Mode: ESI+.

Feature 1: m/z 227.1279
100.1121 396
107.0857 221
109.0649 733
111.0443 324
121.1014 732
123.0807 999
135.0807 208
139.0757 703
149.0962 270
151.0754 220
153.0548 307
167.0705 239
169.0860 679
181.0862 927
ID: Likely formula C12H18O4 ([M+H]+, ion C12H19O4+). Elutes at 127 s.
Peaks:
107.0857: C8H11+ loss of C4H8O4
109.0649: C7H9O+ loss of C5H10O3
111.0443: C6H7O2+ loss of C6H12O2
135.0807: C9H11O+ loss of C3H8O3
139.0757: C8H11O2+ loss of C4H8O2
149.0962: C10H13O+ loss of C2H6O3
151.0754: C9H11O2+ loss of C3H8O2
153.0548: C8H9O3+ loss of C4H10O
167.0705: C9H11O3+ loss of C3H8O
169.0860: C9H13O3+ loss of C3H6O
181.0862: C10H13O3+ loss of C2H6O

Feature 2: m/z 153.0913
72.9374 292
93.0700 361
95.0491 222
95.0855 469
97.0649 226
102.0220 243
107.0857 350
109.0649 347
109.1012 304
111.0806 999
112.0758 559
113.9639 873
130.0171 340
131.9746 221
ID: The ion is C9H13O2+. Elutes at 128 s.
Peaks:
93.0700: C7H9+ loss of C2H4O2
95.0491: C6H7O+ loss of C3H6O
95.0855: C7H11+ loss of C2H2O2
97.0649: C6H9O+ loss of C3H4O
107.0857: C8H11+ loss of CH2O2
109.0649: C7H9O+ loss of C2H4O
109.1012: C8H13+ loss of CO2
111.0806: C7H11O+ loss of C2H2O

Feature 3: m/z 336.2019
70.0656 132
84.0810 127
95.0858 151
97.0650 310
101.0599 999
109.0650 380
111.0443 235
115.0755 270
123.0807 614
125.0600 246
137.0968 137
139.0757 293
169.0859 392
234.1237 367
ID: Likely formula C15H26O7 ([M+NH4]+, ion C15H30NO7+). Elutes at 128 s.
Peaks:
95.0858: C7H11+
97.0650: C6H9O+
101.0599: C5H9O2+
109.0650: C7H9O+
111.0443: C6H7O2+
115.0755: C6H11O2+
125.0600: C7H9O2+
139.0757: C8H11O2+ loss of C7H19NO5
169.0859: C9H13O3+ loss of C6H17NO4

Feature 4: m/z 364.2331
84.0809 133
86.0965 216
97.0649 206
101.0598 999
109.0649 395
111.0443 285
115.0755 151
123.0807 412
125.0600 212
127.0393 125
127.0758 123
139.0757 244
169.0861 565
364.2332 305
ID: The ion is C17H34NO7+. Elutes at 129 s.
Peaks:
97.0649: C6H9O+
101.0598: C5H9O2+
109.0649: C7H9O+
111.0443: C6H7O2+
115.0755: C6H11O2+
125.0600: C7H9O2+
127.0393: C6H7O3+
127.0758: C7H11O2+
139.0757: C8H11O2+
169.0861: C9H13O3+ loss of C8H21NO4
364.2332: precursor

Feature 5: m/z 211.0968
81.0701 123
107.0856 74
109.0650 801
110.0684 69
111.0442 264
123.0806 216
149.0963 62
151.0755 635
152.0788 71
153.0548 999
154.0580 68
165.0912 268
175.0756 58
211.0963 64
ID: The ion is C11H15O4+. Elutes at 130 s.
Peaks:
81.0701: C6H9+ loss of C5H6O4
107.0856: C8H11+ loss of C3H4O4
109.0650: C7H9O+ loss of C4H6O3
111.0442: C6H7O2+ loss of C5H8O2
149.0963: C10H13O+ loss of CH2O3
151.0755: C9H11O2+ loss of C2H4O2
153.0548: C8H9O3+ loss of C3H6O
165.0912: C10H13O2+ loss of CH2O2
175.0756: C11H11O2+ loss of 2 H2O
211.0963: precursor

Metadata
Species: Mus musculus
Acquired on: Q Exactive
Preparation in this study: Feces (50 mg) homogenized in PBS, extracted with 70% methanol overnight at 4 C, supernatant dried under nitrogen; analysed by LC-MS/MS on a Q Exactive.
Material: feces
Treatment: mono-colonized with Clostridium scindens
Project: Mono-Colonized GF Reporter Mice
Tags: Germ-free, Mouse
MassIVE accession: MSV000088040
